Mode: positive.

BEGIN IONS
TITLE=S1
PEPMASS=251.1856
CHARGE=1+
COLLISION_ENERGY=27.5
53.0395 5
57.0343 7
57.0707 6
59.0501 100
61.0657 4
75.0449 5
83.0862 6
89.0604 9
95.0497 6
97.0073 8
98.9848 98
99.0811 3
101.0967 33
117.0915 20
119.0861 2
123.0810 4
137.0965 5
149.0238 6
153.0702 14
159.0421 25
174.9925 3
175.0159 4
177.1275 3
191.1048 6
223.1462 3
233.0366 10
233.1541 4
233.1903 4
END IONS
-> Likely formula C12H26O5 ([M+H]+, ion C12H27O5+). Class: Organooxygen compounds. Confidence 0.98. It comes off at 477 s.
Candidates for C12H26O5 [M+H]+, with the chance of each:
Tetrapropylene glycol, CC(O)COC(C)COC(C)COC(C)CO (0.31)
1-[2-[2-(2-hydroxypropoxy)propoxy]propoxy]propan-2-ol, CC(O)COCC(C)OCC(C)OCC(C)O (0.06)
3-[3-[3-(3-hydroxypropoxy)propoxy]propoxy]propan-1-ol, OCCCOCCCOCCCOCCCO (0.05)
CC(O)COC(C)COCC(C)OCC(C)O (0.03)
other (0.55)
Peaks:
m/z 53.0395 C4H5+
m/z 57.0343 C3H5O+
m/z 57.0707 C4H9+
m/z 59.0501 C3H7O+
m/z 61.0657 C3H9O+
m/z 75.0449 C3H7O2+
m/z 83.0862 C6H11+
m/z 89.0604 C4H9O2+
m/z 95.0497 C6H7O+
m/z 101.0967 C6H13O+
m/z 117.0915 C6H13O2+
m/z 123.0810 C8H11O+
m/z 137.0965 C9H13O+

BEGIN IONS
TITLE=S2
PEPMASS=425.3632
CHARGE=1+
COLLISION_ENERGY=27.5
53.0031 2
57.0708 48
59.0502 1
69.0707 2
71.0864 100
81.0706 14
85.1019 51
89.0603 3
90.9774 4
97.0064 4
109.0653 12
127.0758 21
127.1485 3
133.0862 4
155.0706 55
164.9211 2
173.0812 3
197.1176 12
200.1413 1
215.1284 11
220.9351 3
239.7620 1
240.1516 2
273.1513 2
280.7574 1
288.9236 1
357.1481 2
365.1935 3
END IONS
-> DINCH, C26H48O4, [M+H]+, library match (level 2). SMILES C1CCC(C(=O)OCCCCCCC(C)C)C(C(=O)OCCCCCCC(C)C)C1. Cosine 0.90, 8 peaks. It comes off at 478 s.
Peaks:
m/z 57.0708 C4H9+ (piece *CC(C)C)
m/z 71.0864 C5H11+ (piece *CCC(C)C)
m/z 81.0706 C6H9+
m/z 85.1019 C6H13+ (piece *CCCC(C)C)
m/z 109.0653 C7H9O+
m/z 127.0758 C7H11O2+
m/z 127.1485 C9H19+ (piece *CCCCCCC(C)C)
m/z 155.0706 C8H11O3+

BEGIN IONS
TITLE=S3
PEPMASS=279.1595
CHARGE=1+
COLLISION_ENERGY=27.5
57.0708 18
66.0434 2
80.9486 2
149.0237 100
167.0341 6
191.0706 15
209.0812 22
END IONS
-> Likely formula C16H22O4 ([M+H]+, ion C16H23O4+). Class: Benzene and substituted derivatives. Confidence 0.96. It comes off at 483 s.
Candidates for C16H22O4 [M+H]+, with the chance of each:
2-O-pentan-2-yl 1-O-propyl benzene-1,2-dicarboxylate, CCCOC(=O)c1ccccc1C(=O)OC(C)CCC (0.06)
Dibutyl phthalate, CCCCOC(=O)c1ccccc1C(=O)OCCCC (0.04)
Diisobutyl phthalate, CC(C)COC(=O)c1ccccc1C(=O)OCC(C)C (0.03)
other (0.87)
Peaks:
m/z 57.0708 C4H9+
m/z 149.0237 C8H5O3+
m/z 167.0341 C8H7O4+
m/z 191.0706 C11H11O3+ loss of C5H12O
m/z 209.0812 C11H13O4+ loss of C5H10

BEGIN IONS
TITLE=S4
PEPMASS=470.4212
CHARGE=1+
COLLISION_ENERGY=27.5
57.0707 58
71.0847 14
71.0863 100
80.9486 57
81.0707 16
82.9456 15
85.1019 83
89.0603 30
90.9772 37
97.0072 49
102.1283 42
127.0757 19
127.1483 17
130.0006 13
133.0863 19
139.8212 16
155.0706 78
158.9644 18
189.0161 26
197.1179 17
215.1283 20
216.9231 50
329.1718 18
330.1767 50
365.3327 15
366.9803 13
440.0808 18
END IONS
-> Composition C28H56NO4+; not identified further. Class: Fatty Acyls. Confidence 0.91. It comes off at 484 s.
Peaks:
m/z 57.0707 C4H9+
m/z 71.0863 C5H11+
m/z 81.0707 C6H9+
m/z 85.1019 C6H13+
m/z 127.0757 C7H11O2+
m/z 127.1483 C9H19+
m/z 155.0706 C8H11O3+
m/z 197.1179 C11H17O3+
m/z 215.1283 C11H19O4+

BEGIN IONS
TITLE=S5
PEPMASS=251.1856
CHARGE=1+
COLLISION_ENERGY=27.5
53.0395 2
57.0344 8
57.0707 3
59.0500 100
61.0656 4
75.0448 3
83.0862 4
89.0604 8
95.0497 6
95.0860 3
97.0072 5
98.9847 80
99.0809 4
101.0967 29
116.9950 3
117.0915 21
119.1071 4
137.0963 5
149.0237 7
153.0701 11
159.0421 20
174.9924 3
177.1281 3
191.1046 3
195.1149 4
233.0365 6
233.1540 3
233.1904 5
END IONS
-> Likely formula C12H26O5 ([M+H]+, ion C12H27O5+). Class: Organooxygen compounds. Confidence 0.98. It comes off at 488 s.
Candidates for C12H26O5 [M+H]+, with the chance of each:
Tetrapropylene glycol, CC(O)COC(C)COC(C)COC(C)CO (0.31)
1-[2-[2-(2-hydroxypropoxy)propoxy]propoxy]propan-2-ol, CC(O)COCC(C)OCC(C)OCC(C)O (0.06)
3-[3-[3-(3-hydroxypropoxy)propoxy]propoxy]propan-1-ol, OCCCOCCCOCCCOCCCO (0.05)
CC(O)COC(C)COCC(C)OCC(C)O (0.03)
other (0.55)
Peaks:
m/z 57.0344 C3H5O+
m/z 59.0500 C3H7O+
m/z 89.0604 C4H9O2+
m/z 95.0497 C6H7O+
m/z 101.0967 C6H13O+
m/z 117.0915 C6H13O2+
m/z 137.0963 C9H13O+

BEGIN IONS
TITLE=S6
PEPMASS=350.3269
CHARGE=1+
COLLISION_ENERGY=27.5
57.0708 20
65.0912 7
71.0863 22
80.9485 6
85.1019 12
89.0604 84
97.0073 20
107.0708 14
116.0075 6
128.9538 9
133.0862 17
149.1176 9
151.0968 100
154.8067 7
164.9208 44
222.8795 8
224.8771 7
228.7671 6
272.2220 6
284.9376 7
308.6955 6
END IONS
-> Likely formula C19H40O4 ([M+NH4]+, ion C19H44NO4+). Confidence 0.92. It comes off at 491 s.
Candidates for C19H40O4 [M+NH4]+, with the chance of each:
2-[2-(2-tridecoxyethoxy)ethoxy]ethanol, CCCCCCCCCCCCCOCCOCCOCCO (0.49)
2-[2-(2-tridecan-2-yloxyethoxy)ethoxy]ethanol, CCCCCCCCCCCC(C)OCCOCCOCCO (0.05)
other (0.46)
Peaks:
m/z 57.0708 C4H9+
m/z 71.0863 C5H11+
m/z 85.1019 C6H13+
m/z 107.0708 C4H11O3+
m/z 149.1176 C7H17O3+
m/z 151.0968 C6H15O4+

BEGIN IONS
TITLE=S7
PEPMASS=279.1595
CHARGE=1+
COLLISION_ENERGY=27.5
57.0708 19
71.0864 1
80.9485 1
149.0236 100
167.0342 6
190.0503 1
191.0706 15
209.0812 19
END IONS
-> Likely formula C16H22O4 ([M+H]+, ion C16H23O4+). Class: Benzene and substituted derivatives. Confidence 0.96. It comes off at 494 s.
Candidates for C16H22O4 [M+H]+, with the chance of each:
2-O-pentan-2-yl 1-O-propyl benzene-1,2-dicarboxylate, CCCOC(=O)c1ccccc1C(=O)OC(C)CCC (0.06)
Dibutyl phthalate, CCCCOC(=O)c1ccccc1C(=O)OCCCC (0.04)
Diisobutyl phthalate, CC(C)COC(=O)c1ccccc1C(=O)OCC(C)C (0.03)
other (0.87)
Peaks:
m/z 57.0708 C4H9+
m/z 149.0236 C8H5O3+
m/z 167.0342 C8H7O4+
m/z 191.0706 C11H11O3+ loss of C5H12O
m/z 209.0812 C11H13O4+ loss of C5H10

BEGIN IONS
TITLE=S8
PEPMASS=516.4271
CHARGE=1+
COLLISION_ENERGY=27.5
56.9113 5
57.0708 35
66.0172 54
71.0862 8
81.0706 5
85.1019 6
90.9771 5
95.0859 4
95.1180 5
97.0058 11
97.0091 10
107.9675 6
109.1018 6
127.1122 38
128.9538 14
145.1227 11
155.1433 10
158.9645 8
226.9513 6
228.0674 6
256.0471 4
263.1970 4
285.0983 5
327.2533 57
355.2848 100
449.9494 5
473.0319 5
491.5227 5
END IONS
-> Likely formula C29H54O6 ([M+NH4]+, ion C29H58NO6+). Confidence 0.96. It comes off at 498 s.
Peaks:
m/z 57.0708 C4H9+
m/z 71.0862 C5H11+
m/z 81.0706 C6H9+
m/z 85.1019 C6H13+
m/z 95.0859 C7H11+
m/z 109.1018 C8H13+
m/z 127.1122 C8H15O+
m/z 145.1227 C8H17O2+
m/z 155.1433 C10H19O+
m/z 327.2533 C19H35O4+
m/z 355.2848 C21H39O4+

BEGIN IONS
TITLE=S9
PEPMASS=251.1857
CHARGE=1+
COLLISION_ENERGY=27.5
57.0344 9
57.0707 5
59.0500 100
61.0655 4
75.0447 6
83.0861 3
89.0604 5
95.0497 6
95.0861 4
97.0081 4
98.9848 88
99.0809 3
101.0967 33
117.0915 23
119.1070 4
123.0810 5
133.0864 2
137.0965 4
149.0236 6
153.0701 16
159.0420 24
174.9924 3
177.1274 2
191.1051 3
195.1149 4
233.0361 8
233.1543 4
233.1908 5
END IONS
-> Likely formula C12H26O5 ([M+H]+, ion C12H27O5+). Class: Organooxygen compounds. Confidence 0.98. It comes off at 498 s.
Candidates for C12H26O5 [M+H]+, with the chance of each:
Tetrapropylene glycol, CC(O)COC(C)COC(C)COC(C)CO (0.31)
1-[2-[2-(2-hydroxypropoxy)propoxy]propoxy]propan-2-ol, CC(O)COCC(C)OCC(C)OCC(C)O (0.06)
3-[3-[3-(3-hydroxypropoxy)propoxy]propoxy]propan-1-ol, OCCCOCCCOCCCOCCCO (0.05)
CC(O)COC(C)COCC(C)OCC(C)O (0.03)
other (0.55)
Peaks:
m/z 57.0344 C3H5O+
m/z 57.0707 C4H9+
m/z 59.0500 C3H7O+
m/z 61.0655 C3H9O+
m/z 75.0447 C3H7O2+
m/z 89.0604 C4H9O2+
m/z 95.0497 C6H7O+
m/z 95.0861 C7H11+
m/z 101.0967 C6H13O+
m/z 117.0915 C6H13O2+
m/z 119.1070 C6H15O2+
m/z 123.0810 C8H11O+

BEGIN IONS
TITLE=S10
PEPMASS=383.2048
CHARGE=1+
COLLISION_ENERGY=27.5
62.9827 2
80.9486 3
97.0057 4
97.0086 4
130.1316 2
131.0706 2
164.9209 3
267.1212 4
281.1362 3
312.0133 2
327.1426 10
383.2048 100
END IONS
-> Tributyl citrate, CCCCOC(=O)CC(O)(CC(=O)OCCCC)C(=O)OCCCC or a close isomer (C18H32O7, [M+Na]+). Class: Carboxylic acids and derivatives. Confidence 0.93. It comes off at 503 s.
Candidates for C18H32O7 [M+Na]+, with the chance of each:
Tributyl citrate, CCCCOC(=O)CC(O)(CC(=O)OCCCC)C(=O)OCCCC (0.40)
tris(2-methylpropyl) 2-hydroxypropane-1,2,3-tricarboxylate, CC(C)COC(=O)CC(O)(CC(=O)OCC(C)C)C(=O)OCC(C)C (0.07)
other (0.53)
Peaks:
m/z 131.0706 C6H11O3+
m/z 267.1212 C12H20NaO5+
m/z 281.1362 C13H22NaO5+
m/z 327.1426 C14H24NaO7+ loss of C4H8
m/z 383.2048 C18H32NaO7+ precursor

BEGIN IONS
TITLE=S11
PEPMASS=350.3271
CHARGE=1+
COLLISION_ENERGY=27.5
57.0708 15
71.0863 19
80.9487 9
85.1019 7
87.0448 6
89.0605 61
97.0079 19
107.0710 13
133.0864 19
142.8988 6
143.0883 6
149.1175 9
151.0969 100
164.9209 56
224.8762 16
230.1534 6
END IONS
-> Likely formula C19H40O4 ([M+NH4]+, ion C19H44NO4+). Class: Organooxygen compounds. Confidence 0.93. It comes off at 504 s.
Candidates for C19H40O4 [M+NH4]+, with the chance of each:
2-[2-(2-tridecoxyethoxy)ethoxy]ethanol, CCCCCCCCCCCCCOCCOCCOCCO (0.49)
2-[2-(2-tridecan-2-yloxyethoxy)ethoxy]ethanol, CCCCCCCCCCCC(C)OCCOCCOCCO (0.05)
other (0.46)
Peaks:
m/z 57.0708 C4H9+
m/z 71.0863 C5H11+
m/z 85.1019 C6H13+
m/z 87.0448 C4H7O2+
m/z 107.0710 C4H11O3+
m/z 149.1175 C7H17O3+
m/z 151.0969 C6H15O4+

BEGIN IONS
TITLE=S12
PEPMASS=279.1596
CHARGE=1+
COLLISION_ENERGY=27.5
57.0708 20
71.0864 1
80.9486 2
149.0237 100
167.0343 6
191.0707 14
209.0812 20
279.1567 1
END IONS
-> Likely formula C16H22O4 ([M+H]+, ion C16H23O4+). Class: Benzene and substituted derivatives. Confidence 0.96. It comes off at 505 s.
Candidates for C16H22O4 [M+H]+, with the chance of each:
2-O-pentan-2-yl 1-O-propyl benzene-1,2-dicarboxylate, CCCOC(=O)c1ccccc1C(=O)OC(C)CCC (0.06)
Dibutyl phthalate, CCCCOC(=O)c1ccccc1C(=O)OCCCC (0.04)
Diisobutyl phthalate, CC(C)COC(=O)c1ccccc1C(=O)OCC(C)C (0.03)
other (0.87)
Peaks:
m/z 57.0708 C4H9+
m/z 149.0237 C8H5O3+
m/z 167.0343 C8H7O4+
m/z 191.0707 C11H11O3+ loss of C5H12O
m/z 209.0812 C11H13O4+ loss of C5H10
m/z 279.1567 C16H23O4+ precursor

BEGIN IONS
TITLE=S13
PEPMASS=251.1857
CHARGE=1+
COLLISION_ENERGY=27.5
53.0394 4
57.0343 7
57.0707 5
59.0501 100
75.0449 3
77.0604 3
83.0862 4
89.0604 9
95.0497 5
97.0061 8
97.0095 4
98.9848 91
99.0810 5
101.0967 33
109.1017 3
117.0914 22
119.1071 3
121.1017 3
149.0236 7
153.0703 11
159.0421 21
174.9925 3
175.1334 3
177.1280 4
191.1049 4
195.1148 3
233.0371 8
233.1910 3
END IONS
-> Likely formula C12H26O5 ([M+H]+, ion C12H27O5+). Class: Organooxygen compounds. Confidence 0.98. It comes off at 509 s.
Candidates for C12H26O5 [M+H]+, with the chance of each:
Tetrapropylene glycol, CC(O)COC(C)COC(C)COC(C)CO (0.31)
1-[2-[2-(2-hydroxypropoxy)propoxy]propoxy]propan-2-ol, CC(O)COCC(C)OCC(C)OCC(C)O (0.06)
3-[3-[3-(3-hydroxypropoxy)propoxy]propoxy]propan-1-ol, OCCCOCCCOCCCOCCCO (0.05)
CC(O)COC(C)COCC(C)OCC(C)O (0.03)
other (0.55)
Peaks:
m/z 57.0343 C3H5O+
m/z 57.0707 C4H9+
m/z 59.0501 C3H7O+
m/z 89.0604 C4H9O2+
m/z 95.0497 C6H7O+
m/z 99.0810 C6H11O+
m/z 101.0967 C6H13O+
m/z 117.0914 C6H13O2+

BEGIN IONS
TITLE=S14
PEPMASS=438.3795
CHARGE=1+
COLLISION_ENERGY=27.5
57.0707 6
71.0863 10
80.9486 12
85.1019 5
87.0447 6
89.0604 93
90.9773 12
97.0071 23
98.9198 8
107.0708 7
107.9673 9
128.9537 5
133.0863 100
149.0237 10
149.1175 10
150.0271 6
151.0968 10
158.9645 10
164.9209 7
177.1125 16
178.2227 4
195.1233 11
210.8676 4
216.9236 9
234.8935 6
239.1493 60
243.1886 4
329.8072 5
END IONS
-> Likely formula C23H48O6 ([M+NH4]+, ion C23H52NO6+). Class: Organooxygen compounds. Confidence 0.90. It comes off at 514 s.
Candidates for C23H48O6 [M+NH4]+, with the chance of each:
2-[2-[2-[2-(2-tridecoxyethoxy)ethoxy]ethoxy]ethoxy]ethanol, CCCCCCCCCCCCCOCCOCCOCCOCCOCCO (0.30)
CCCCCCCCCCCC(C)OCCOCCOCCOCCOCCO (in silico) (0.07)
other (0.63)
Peaks:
m/z 57.0707 C4H9+
m/z 71.0863 C5H11+
m/z 85.1019 C6H13+
m/z 87.0447 C4H7O2+
m/z 107.0708 C4H11O3+
m/z 149.1175 C7H17O3+
m/z 151.0968 C6H15O4+
m/z 195.1233 C8H19O5+
m/z 239.1493 C10H23O6+

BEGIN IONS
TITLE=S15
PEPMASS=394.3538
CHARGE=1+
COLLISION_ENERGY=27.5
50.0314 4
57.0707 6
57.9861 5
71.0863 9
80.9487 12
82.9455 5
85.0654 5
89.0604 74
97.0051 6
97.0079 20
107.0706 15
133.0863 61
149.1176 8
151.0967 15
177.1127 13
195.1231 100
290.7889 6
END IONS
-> Likely formula C21H44O5 ([M+NH4]+, ion C21H48NO5+). Class: Organooxygen compounds. Confidence 0.96. It comes off at 514 s.
Candidates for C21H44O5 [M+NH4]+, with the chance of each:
2-[2-[2-(2-tridecoxyethoxy)ethoxy]ethoxy]ethanol, CCCCCCCCCCCCCOCCOCCOCCOCCO (0.13)
2-[2-[2-(2-tridecan-7-yloxyethoxy)ethoxy]ethoxy]ethanol, CCCCCCC(CCCCCC)OCCOCCOCCOCCO (0.06)
CCCCCCCCCCCC(C)OCCOCCOCCOCCO (in silico) (0.04)
other (0.77)
Peaks:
m/z 57.0707 C4H9+
m/z 71.0863 C5H11+
m/z 85.0654 C5H9O+
m/z 107.0706 C4H11O3+
m/z 149.1176 C7H17O3+
m/z 151.0967 C6H15O4+
m/z 195.1231 C8H19O5+

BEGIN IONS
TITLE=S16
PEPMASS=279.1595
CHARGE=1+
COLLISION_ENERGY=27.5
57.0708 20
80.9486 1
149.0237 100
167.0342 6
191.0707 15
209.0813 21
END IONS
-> Likely formula C16H22O4 ([M+H]+, ion C16H23O4+). Class: Benzene and substituted derivatives. Confidence 0.96. It comes off at 515 s.
Candidates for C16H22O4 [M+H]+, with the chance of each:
2-O-pentan-2-yl 1-O-propyl benzene-1,2-dicarboxylate, CCCOC(=O)c1ccccc1C(=O)OC(C)CCC (0.06)
Dibutyl phthalate, CCCCOC(=O)c1ccccc1C(=O)OCCCC (0.04)
Diisobutyl phthalate, CC(C)COC(=O)c1ccccc1C(=O)OCC(C)C (0.03)
other (0.87)
Peaks:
m/z 57.0708 C4H9+
m/z 149.0237 C8H5O3+
m/z 167.0342 C8H7O4+
m/z 191.0707 C11H11O3+ loss of C5H12O
m/z 209.0813 C11H13O4+ loss of C5H10

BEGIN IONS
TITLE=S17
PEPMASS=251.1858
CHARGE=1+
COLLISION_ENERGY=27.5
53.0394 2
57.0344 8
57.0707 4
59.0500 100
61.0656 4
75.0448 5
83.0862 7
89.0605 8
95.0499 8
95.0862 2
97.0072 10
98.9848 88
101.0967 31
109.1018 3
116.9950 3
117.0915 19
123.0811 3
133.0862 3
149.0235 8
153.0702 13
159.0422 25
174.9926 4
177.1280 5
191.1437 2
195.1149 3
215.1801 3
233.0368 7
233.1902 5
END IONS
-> Likely formula C12H26O5 ([M+H]+, ion C12H27O5+). Class: Organooxygen compounds. Confidence 0.98. It comes off at 520 s.
Candidates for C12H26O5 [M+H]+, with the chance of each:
Tetrapropylene glycol, CC(O)COC(C)COC(C)COC(C)CO (0.31)
1-[2-[2-(2-hydroxypropoxy)propoxy]propoxy]propan-2-ol, CC(O)COCC(C)OCC(C)OCC(C)O (0.06)
3-[3-[3-(3-hydroxypropoxy)propoxy]propoxy]propan-1-ol, OCCCOCCCOCCCOCCCO (0.05)
CC(O)COC(C)COCC(C)OCC(C)O (0.03)
other (0.55)
Peaks:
m/z 57.0344 C3H5O+
m/z 59.0500 C3H7O+
m/z 75.0448 C3H7O2+
m/z 83.0862 C6H11+
m/z 89.0605 C4H9O2+
m/z 95.0499 C6H7O+
m/z 101.0967 C6H13O+
m/z 117.0915 C6H13O2+

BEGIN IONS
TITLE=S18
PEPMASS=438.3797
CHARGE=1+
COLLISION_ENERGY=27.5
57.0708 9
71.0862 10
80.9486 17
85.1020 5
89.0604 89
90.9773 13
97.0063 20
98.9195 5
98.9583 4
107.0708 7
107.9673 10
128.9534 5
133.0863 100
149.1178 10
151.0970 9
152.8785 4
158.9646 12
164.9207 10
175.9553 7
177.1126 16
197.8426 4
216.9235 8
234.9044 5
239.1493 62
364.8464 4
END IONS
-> Likely formula C23H48O6 ([M+NH4]+, ion C23H52NO6+). Class: Organooxygen compounds. Confidence 0.91. It comes off at 524 s.
Candidates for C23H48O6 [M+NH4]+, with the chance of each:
2-[2-[2-[2-(2-tridecoxyethoxy)ethoxy]ethoxy]ethoxy]ethanol, CCCCCCCCCCCCCOCCOCCOCCOCCOCCO (0.30)
CCCCCCCCCCCC(C)OCCOCCOCCOCCOCCO (in silico) (0.07)
other (0.63)
Peaks:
m/z 57.0708 C4H9+
m/z 71.0862 C5H11+
m/z 85.1020 C6H13+
m/z 107.0708 C4H11O3+
m/z 149.1178 C7H17O3+
m/z 151.0970 C6H15O4+
m/z 239.1493 C10H23O6+

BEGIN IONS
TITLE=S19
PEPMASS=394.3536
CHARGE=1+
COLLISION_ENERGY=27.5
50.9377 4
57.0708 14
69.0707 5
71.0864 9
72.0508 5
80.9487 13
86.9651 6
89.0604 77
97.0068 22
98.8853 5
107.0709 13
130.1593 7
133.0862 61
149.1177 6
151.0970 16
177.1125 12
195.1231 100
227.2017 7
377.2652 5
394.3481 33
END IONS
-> Likely formula C21H44O5 ([M+NH4]+, ion C21H48NO5+). Class: Organooxygen compounds. Confidence 0.95. It comes off at 525 s.
Candidates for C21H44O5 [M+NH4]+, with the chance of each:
2-[2-[2-(2-tridecoxyethoxy)ethoxy]ethoxy]ethanol, CCCCCCCCCCCCCOCCOCCOCCOCCO (0.13)
2-[2-[2-(2-tridecan-7-yloxyethoxy)ethoxy]ethoxy]ethanol, CCCCCCC(CCCCCC)OCCOCCOCCOCCO (0.06)
CCCCCCCCCCCC(C)OCCOCCOCCOCCO (in silico) (0.04)
other (0.77)
Peaks:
m/z 57.0708 C4H9+
m/z 69.0707 C5H9+
m/z 71.0864 C5H11+
m/z 107.0709 C4H11O3+
m/z 149.1177 C7H17O3+
m/z 151.0970 C6H15O4+
m/z 195.1231 C8H19O5+

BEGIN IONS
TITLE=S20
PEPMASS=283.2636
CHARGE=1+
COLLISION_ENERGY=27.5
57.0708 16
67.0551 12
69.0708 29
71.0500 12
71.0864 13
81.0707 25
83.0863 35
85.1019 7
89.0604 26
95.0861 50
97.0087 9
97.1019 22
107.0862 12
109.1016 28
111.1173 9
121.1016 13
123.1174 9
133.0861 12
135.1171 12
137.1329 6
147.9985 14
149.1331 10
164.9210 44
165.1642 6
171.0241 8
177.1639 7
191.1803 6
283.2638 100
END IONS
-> Likely formula C18H34O2 ([M+H]+, ion C18H35O2+). Confidence 0.91. It comes off at 525 s.
Peaks:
m/z 57.0708 C4H9+
m/z 67.0551 C5H7+
m/z 69.0708 C5H9+
m/z 71.0500 C4H7O+
m/z 71.0864 C5H11+
m/z 81.0707 C6H9+
m/z 83.0863 C6H11+
m/z 85.1019 C6H13+
m/z 95.0861 C7H11+
m/z 97.1019 C7H13+
m/z 107.0862 C8H11+
m/z 109.1016 C8H13+
m/z 111.1173 C8H15+
m/z 121.1016 C9H13+
m/z 123.1174 C9H15+
m/z 135.1171 C10H15+
m/z 137.1329 C10H17+
m/z 149.1331 C11H17+
m/z 165.1642 C12H21+
m/z 283.2638 C18H35O2+ precursor

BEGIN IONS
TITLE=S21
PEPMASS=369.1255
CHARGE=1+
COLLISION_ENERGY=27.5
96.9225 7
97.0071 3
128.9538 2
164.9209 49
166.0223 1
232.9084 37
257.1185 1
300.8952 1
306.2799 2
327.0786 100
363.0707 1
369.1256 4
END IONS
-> Likely formula C21H21O4P ([M+H]+, ion C21H22O4P+). Class: Organic phosphoric acids and derivatives. Confidence 0.96. It comes off at 526 s.
Candidates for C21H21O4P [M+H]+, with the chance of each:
2-Isopropylphenyl diphenyl phosphate, CC(C)c1ccccc1OP(=O)(Oc1ccccc1)Oc1ccccc1 (0.24)
diphenyl (4-propan-2-ylphenyl) phosphate, CC(C)c1ccc(OP(=O)(Oc2ccccc2)Oc2ccccc2)cc1 (0.07)
other (0.69)
Peaks:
m/z 327.0786 C18H16O4P+ loss of C3H6
m/z 369.1256 C21H22O4P+ precursor

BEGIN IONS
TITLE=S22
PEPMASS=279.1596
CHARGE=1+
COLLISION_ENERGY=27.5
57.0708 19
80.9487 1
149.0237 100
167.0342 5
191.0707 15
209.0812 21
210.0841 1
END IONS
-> Likely formula C16H22O4 ([M+H]+, ion C16H23O4+). Class: Benzene and substituted derivatives. Confidence 0.96. It comes off at 526 s.
Candidates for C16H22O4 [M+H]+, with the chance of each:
2-O-pentan-2-yl 1-O-propyl benzene-1,2-dicarboxylate, CCCOC(=O)c1ccccc1C(=O)OC(C)CCC (0.06)
Dibutyl phthalate, CCCCOC(=O)c1ccccc1C(=O)OCCCC (0.04)
Diisobutyl phthalate, CC(C)COC(=O)c1ccccc1C(=O)OCC(C)C (0.03)
other (0.87)
Peaks:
m/z 57.0708 C4H9+
m/z 149.0237 C8H5O3+
m/z 167.0342 C8H7O4+
m/z 191.0707 C11H11O3+ loss of C5H12O
m/z 209.0812 C11H13O4+ loss of C5H10

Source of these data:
Source: Homo sapiens
MS platform: Thermo Q Exactive Orbitrap
Method: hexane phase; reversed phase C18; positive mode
Strain: TERT-hWA
Treatment: adipogenic differentiation cocktail
Material: Adipocyte spheroids
Time: day 0
Extract: hexane phase
Project: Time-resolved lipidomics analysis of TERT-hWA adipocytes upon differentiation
